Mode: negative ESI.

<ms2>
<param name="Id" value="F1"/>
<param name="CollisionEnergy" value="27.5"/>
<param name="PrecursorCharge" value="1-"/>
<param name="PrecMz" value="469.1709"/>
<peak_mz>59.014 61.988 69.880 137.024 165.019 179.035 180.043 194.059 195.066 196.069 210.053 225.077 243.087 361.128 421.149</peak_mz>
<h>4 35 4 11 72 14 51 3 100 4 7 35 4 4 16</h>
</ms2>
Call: Ion formula C22H29O11-; adduct and structure open. Confidence 1.00.
Peak assignments: 59.014: C2H3O2-; 137.024: C7H5O3-; 165.019: C8H5O4-; 179.035: C9H7O4-; 180.043: C9H8O4-•; 195.066: C10H11O4-; 225.077: C11H13O5-; 421.149: C21H25O9-

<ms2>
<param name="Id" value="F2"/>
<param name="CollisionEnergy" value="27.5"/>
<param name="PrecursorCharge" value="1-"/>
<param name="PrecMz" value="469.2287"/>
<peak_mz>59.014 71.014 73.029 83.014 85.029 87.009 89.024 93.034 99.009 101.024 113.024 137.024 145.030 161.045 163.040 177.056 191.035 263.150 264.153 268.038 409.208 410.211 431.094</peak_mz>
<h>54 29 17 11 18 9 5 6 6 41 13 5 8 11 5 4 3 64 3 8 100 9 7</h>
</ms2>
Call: Ion formula C20H37O12-; adduct and structure open. Likely class: Fatty Acyls. Confidence 0.99.
Peak assignments: 59.014: C2H3O2-; 71.014: C3H3O2-; 73.029: C3H5O2-; 83.014: C4H3O2-; 85.029: C4H5O2-; 87.009: C3H3O3-; 89.024: C3H5O3-; 93.034: C6H5O-; 99.009: C4H3O3-; 101.024: C4H5O3-; 113.024: C5H5O3-; 137.024: C7H5O3-; 145.030: C9H5O2-; 161.045: C6H9O5-; 163.040: C9H7O3-; 263.150: C12H23O6-; 409.208: C18H33O10-

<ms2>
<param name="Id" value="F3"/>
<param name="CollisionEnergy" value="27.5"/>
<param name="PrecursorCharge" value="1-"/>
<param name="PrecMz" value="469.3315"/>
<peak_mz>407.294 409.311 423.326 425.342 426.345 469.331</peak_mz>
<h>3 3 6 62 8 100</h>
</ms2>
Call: Ion formula C30H45O4-; adduct and structure open. Confidence 1.00.
Peak assignments: 409.311: C28H41O2-; 423.326: C29H43O2-; 425.342: C29H45O2-; 469.331: C30H45O4- precursor

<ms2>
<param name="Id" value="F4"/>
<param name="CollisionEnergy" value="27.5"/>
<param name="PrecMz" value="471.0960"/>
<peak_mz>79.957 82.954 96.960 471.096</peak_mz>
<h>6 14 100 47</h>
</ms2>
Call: Not annotated.

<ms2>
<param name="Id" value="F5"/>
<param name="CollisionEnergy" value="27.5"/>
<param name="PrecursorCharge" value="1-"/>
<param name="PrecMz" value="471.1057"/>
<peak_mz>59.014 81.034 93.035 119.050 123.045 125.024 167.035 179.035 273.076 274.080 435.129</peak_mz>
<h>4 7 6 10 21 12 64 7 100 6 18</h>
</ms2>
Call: Phloridzin, O=C(CCc1ccc(O)cc1)c1c(O)cc(O)cc1OC1OC(CO)C(O)C(O)C1O or a close isomer (C21H24O10, [M+Cl]-). Confidence 0.97.
Possible structures for C21H24O10 [M+Cl]- (probability): Phloridzin, O=C(CCc1ccc(O)cc1)c1c(O)cc(O)cc1OC1OC(CO)C(O)C(O)C1O: 0.25; Trilobatin, O=C(CCc1ccc(O)cc1)c1c(O)cc(OC2OC(CO)C(O)C(O)C2O)cc1O: 0.03; O=C(CCc1ccc(O)cc1)c1c(O)cc(O)cc1OC1OC(O)C(O)C(CO)C1O: 0.03; something else: 0.69
Peak assignments: 59.014: C2H3O2-; 81.034: C5H5O-; 93.035: C6H5O-; 119.050: C8H7O-; 123.045: C7H7O2-; 125.024: C6H5O3-; 167.035: C8H7O4-; 179.035: C9H7O4-; 435.129: C21H23O10-

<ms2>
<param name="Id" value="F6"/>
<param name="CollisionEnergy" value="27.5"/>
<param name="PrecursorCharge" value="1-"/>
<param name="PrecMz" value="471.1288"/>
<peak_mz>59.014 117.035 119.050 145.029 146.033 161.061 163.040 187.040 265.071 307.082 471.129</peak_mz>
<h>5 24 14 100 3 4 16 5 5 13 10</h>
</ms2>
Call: [M-H]- of [(4E)-7-acetyloxy-6-hydroxy-2-methyl-10-oxo-2,3,6,7,8,9-hexahydrooxecin-3-yl] (E)-but-2-enoate (C24H24O10); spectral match. O=C(C=Cc1ccc(O)cc1)OCC1OC(OC(=O)C=Cc2ccc(O)cc2)C(O)C(O)C1O Stereochemistry is not determined. Belongs to Phenylpropanoids and polyketides > Cinnamic acids and derivatives.
Peak assignments: 117.035: C8H5O-; 119.050: C8H7O-; 145.029: C9H5O2-; 161.061: C10H9O2-; 163.040: C9H7O3-; 187.040: C11H7O3-; 265.071: C13H13O6-; 307.082: C15H15O7-; 471.129: C24H23O10- precursor

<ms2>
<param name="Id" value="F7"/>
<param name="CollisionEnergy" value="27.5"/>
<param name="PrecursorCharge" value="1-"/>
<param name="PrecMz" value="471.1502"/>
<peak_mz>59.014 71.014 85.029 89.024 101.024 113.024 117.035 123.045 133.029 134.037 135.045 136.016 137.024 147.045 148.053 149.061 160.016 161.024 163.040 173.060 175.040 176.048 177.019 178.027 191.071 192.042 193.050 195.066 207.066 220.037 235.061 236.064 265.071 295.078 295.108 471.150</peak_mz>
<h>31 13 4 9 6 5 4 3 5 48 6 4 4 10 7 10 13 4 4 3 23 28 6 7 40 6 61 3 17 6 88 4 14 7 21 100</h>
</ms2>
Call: C21H27O12-; most likely C21H28O12 as [M-H]-. No structure assigned. Confidence 0.98.
Peak assignments: 59.014: C2H3O2-; 71.014: C3H3O2-; 85.029: C4H5O2-; 89.024: C3H5O3-; 101.024: C4H5O3-; 113.024: C5H5O3-; 117.035: C8H5O-; 133.029: C8H5O2-; 134.037: C8H6O2-•; 135.045: C8H7O2-; 137.024: C7H5O3-; 147.045: C9H7O2-; 149.061: C9H9O2-; 161.024: C9H5O3-; 175.040: C10H7O3-; 176.048: C10H8O3-•; 191.071: C11H11O3-; 193.050: C10H9O4-; 207.066: C11H11O4-; 235.061: C12H11O5-; 265.071: C13H13O6-; 471.150: C21H27O12- precursor

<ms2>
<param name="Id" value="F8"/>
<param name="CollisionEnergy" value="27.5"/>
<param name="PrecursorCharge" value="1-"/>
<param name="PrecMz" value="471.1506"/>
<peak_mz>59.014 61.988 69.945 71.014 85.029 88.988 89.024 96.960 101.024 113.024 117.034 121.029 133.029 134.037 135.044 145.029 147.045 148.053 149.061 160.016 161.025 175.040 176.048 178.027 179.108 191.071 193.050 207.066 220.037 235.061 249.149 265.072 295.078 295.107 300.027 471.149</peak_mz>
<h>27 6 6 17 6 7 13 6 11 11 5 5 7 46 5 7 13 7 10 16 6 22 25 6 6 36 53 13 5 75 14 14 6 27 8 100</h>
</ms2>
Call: C21H27O12-; most likely C21H28O12 as [M-H]-. No structure assigned. Confidence 0.97.
Peak assignments: 59.014: C2H3O2-; 71.014: C3H3O2-; 85.029: C4H5O2-; 88.988: C2HO4-; 89.024: C3H5O3-; 101.024: C4H5O3-; 113.024: C5H5O3-; 117.034: C8H5O-; 121.029: C7H5O2-; 133.029: C8H5O2-; 134.037: C8H6O2-•; 145.029: C9H5O2-; 147.045: C9H7O2-; 149.061: C9H9O2-; 161.025: C9H5O3-; 175.040: C10H7O3-; 176.048: C10H8O3-•; 179.108: C11H15O2-; 191.071: C11H11O3-; 193.050: C10H9O4-; 207.066: C11H11O4-; 235.061: C12H11O5-; 249.149: C15H21O3-; 265.072: C13H13O6-; 471.149: C21H27O12- precursor

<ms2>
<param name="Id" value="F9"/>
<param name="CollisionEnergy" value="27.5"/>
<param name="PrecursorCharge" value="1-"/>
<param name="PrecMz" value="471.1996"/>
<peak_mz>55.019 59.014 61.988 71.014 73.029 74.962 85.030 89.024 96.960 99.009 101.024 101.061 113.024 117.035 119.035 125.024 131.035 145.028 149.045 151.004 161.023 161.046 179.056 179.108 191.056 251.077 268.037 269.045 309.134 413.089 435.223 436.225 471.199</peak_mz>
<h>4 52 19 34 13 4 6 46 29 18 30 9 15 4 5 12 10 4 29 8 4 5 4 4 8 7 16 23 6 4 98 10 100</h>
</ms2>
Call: Ion formula C20H36ClO10-; adduct and structure open. Likely class: Fatty Acyls. Confidence 0.94.
Peak assignments: 55.019: C3H3O-; 59.014: C2H3O2-; 71.014: C3H3O2-; 73.029: C3H5O2-; 85.030: C4H5O2-; 89.024: C3H5O3-; 99.009: C4H3O3-; 101.024: C4H5O3-; 101.061: C5H9O2-; 113.024: C5H5O3-; 119.035: C4H7O4-; 125.024: C6H5O3-; 131.035: C5H7O4-; 149.045: C5H9O5-; 161.046: C6H9O5-; 179.108: C11H15O2-; 191.056: C7H11O6-; 251.077: C9H15O8-; 269.045: C9H14ClO7-; 435.223: C20H35O10-; 471.199: C20H36ClO10- precursor

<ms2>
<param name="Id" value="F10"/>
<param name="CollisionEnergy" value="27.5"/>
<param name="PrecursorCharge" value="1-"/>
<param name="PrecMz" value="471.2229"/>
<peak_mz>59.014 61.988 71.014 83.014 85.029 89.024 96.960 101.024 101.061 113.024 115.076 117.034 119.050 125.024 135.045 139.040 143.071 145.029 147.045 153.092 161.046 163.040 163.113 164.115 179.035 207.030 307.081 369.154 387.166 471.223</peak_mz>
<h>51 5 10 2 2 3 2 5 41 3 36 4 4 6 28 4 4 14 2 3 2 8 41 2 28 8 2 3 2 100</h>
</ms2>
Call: C23H35O10-; most likely C23H36O10 as [M-H]-. No structure assigned. Confidence 0.74.
Peak assignments: 59.014: C2H3O2-; 71.014: C3H3O2-; 85.029: C4H5O2-; 89.024: C3H5O3-; 101.024: C4H5O3-; 101.061: C5H9O2-; 113.024: C5H5O3-; 115.076: C6H11O2-; 117.034: C8H5O-; 119.050: C8H7O-; 125.024: C6H5O3-; 135.045: C8H7O2-; 139.040: C7H7O3-; 143.071: C7H11O3-; 145.029: C9H5O2-; 153.092: C9H13O2-; 163.040: C9H7O3-; 163.113: C11H15O-; 179.035: C9H7O4-; 207.030: C10H7O5-; 471.223: C23H35O10- precursor

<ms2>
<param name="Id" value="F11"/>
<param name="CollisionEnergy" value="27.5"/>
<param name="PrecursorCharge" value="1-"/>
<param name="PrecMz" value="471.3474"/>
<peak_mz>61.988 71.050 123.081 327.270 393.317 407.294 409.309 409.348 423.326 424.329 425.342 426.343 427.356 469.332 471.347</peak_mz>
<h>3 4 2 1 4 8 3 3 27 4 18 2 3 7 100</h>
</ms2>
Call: Ion formula C30H47O4-; adduct and structure open. Likely class: Prenol lipids. Confidence 1.00.
Peak assignments: 71.050: C4H7O-; 123.081: C8H11O-; 327.270: C23H35O-; 393.317: C28H41O-; 409.348: C29H45O-; 423.326: C29H43O2-; 425.342: C29H45O2-; 471.347: C30H47O4- precursor

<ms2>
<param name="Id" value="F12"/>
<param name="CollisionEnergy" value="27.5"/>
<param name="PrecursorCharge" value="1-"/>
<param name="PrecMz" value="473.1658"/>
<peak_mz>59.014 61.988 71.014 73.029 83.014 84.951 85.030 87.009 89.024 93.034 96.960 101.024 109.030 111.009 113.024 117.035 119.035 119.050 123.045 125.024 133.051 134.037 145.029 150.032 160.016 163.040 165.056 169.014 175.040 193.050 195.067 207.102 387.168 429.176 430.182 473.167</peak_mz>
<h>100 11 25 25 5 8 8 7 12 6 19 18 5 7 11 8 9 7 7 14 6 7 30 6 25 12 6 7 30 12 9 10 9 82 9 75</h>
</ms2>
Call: Ion formula C21H29O12-; adduct and structure open. Confidence 1.00.
Peak assignments: 59.014: C2H3O2-; 71.014: C3H3O2-; 73.029: C3H5O2-; 83.014: C4H3O2-; 85.030: C4H5O2-; 87.009: C3H3O3-; 89.024: C3H5O3-; 93.034: C6H5O-; 101.024: C4H5O3-; 109.030: C6H5O2-; 111.009: C5H3O3-; 113.024: C5H5O3-; 117.035: C8H5O-; 119.035: C4H7O4-; 119.050: C8H7O-; 123.045: C7H7O2-; 125.024: C6H5O3-; 133.051: C5H9O4-; 145.029: C9H5O2-; 163.040: C9H7O3-; 165.056: C9H9O3-; 169.014: C7H5O5-; 175.040: C10H7O3-; 193.050: C10H9O4-; 195.067: C10H11O4-; 387.168: C18H27O9-; 429.176: C20H29O10-; 473.167: C21H29O12- precursor

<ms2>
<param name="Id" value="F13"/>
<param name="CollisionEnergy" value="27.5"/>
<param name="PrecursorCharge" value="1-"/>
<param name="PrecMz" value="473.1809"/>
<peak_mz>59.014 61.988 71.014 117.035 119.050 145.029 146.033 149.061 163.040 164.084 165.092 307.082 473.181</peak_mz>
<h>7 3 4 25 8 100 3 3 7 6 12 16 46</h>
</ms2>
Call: C25H29O9-; most likely C25H30O9 as [M-H]-. No structure assigned. Confidence 0.99.
Peak assignments: 59.014: C2H3O2-; 117.035: C8H5O-; 119.050: C8H7O-; 145.029: C9H5O2-; 163.040: C9H7O3-; 165.092: C10H13O2-; 307.082: C15H15O7-; 473.181: C25H29O9- precursor

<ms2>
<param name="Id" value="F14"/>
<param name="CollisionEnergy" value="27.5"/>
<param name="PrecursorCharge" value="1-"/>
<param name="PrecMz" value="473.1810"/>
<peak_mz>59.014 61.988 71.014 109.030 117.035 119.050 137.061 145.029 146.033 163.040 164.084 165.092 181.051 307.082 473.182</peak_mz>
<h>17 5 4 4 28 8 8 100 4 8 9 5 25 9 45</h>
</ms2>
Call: C25H29O9-; most likely C25H30O9 as [M-H]-. No structure assigned. Confidence 0.99.
Peak assignments: 59.014: C2H3O2-; 71.014: C3H3O2-; 109.030: C6H5O2-; 117.035: C8H5O-; 119.050: C8H7O-; 137.061: C8H9O2-; 145.029: C9H5O2-; 163.040: C9H7O3-; 165.092: C10H13O2-; 181.051: C9H9O4-; 307.082: C15H15O7-; 473.182: C25H29O9- precursor

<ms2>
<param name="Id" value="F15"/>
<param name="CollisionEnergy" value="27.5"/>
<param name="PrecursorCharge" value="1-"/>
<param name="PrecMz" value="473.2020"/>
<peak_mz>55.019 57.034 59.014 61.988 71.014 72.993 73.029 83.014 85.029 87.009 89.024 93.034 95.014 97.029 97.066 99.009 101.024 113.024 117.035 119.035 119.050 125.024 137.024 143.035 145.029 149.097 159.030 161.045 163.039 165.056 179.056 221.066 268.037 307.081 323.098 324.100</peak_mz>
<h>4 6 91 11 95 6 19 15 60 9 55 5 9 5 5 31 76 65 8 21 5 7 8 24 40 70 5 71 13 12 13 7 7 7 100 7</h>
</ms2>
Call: Ion formula C22H33O11-; adduct and structure open. Confidence 1.00.
Peak assignments: 55.019: C3H3O-; 57.034: C3H5O-; 59.014: C2H3O2-; 71.014: C3H3O2-; 72.993: C2HO3-; 73.029: C3H5O2-; 83.014: C4H3O2-; 85.029: C4H5O2-; 87.009: C3H3O3-; 89.024: C3H5O3-; 93.034: C6H5O-; 95.014: C5H3O2-; 97.029: C5H5O2-; 97.066: C6H9O-; 99.009: C4H3O3-; 101.024: C4H5O3-; 113.024: C5H5O3-; 117.035: C8H5O-; 119.035: C4H7O4-; 119.050: C8H7O-; 125.024: C6H5O3-; 137.024: C7H5O3-; 143.035: C6H7O4-; 145.029: C9H5O2-; 149.097: C10H13O-; 159.030: C6H7O5-; 161.045: C6H9O5-; 163.039: C9H7O3-; 165.056: C9H9O3-; 179.056: C6H11O6-; 221.066: C8H13O7-; 323.098: C12H19O10-

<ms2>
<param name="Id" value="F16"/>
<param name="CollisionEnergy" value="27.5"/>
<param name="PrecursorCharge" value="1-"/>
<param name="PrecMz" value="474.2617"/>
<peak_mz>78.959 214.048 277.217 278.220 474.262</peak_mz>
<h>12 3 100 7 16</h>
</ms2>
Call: [M-H]- of LPE 18:3, C23H42NO7P (rule-based lipid annotation). The chain is known only by its carbons and double bonds.
Peak assignments: 78.959: O3P-; 277.217: C18H29O2-; 474.262: C23H41NO7P- precursor

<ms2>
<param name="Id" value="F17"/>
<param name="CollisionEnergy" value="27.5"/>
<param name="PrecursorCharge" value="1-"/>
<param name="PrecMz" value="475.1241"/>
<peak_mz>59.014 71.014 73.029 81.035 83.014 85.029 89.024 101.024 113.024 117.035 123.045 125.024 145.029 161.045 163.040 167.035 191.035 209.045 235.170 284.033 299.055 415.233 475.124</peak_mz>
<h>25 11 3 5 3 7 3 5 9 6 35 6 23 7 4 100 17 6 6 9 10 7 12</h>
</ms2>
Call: C23H23O11-; most likely C23H24O11 as [M-H]-. No structure assigned. Likely class: Organooxygen compounds. Confidence 0.95.
Peak assignments: 59.014: C2H3O2-; 71.014: C3H3O2-; 81.035: C5H5O-; 85.029: C4H5O2-; 101.024: C4H5O3-; 113.024: C5H5O3-; 117.035: C8H5O-; 123.045: C7H7O2-; 125.024: C6H5O3-; 145.029: C9H5O2-; 161.045: C6H9O5-; 167.035: C8H7O4-; 191.035: C10H7O4-; 209.045: C10H9O5-; 299.055: C16H11O6-; 475.124: C23H23O11- precursor

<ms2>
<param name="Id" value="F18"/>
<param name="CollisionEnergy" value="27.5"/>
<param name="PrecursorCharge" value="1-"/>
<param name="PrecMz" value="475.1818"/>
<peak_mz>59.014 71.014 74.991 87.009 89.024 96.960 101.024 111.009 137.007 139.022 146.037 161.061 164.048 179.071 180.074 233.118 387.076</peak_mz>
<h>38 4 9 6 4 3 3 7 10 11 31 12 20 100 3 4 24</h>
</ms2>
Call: Ion formula C21H31O12-; adduct and structure open. Confidence 0.98.
Possible structures for C19H28O10 [M+CH3COO]- (probability): COc1cc(C=CCO)ccc1OC(CO)COC1OC(CO)C(O)C(O)C1O: 0.23; COc1cc(C=CCOC(CO)COC2OC(CO)C(O)C(O)C2O)ccc1O: 0.04; something else: 0.73
Peak assignments: 59.014: C2H3O2-; 71.014: C3H3O2-; 87.009: C3H3O3-; 89.024: C3H5O3-; 111.009: C5H3O3-; 146.037: C9H6O2-•; 161.061: C10H9O2-; 164.048: C9H8O3-•; 179.071: C10H11O3-

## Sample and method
Organism listed for the study: Salix chienii
Acquired on: Q Exactive
Study: Reference metabolome of Salix chienii, several tissues, redundant spectra removed
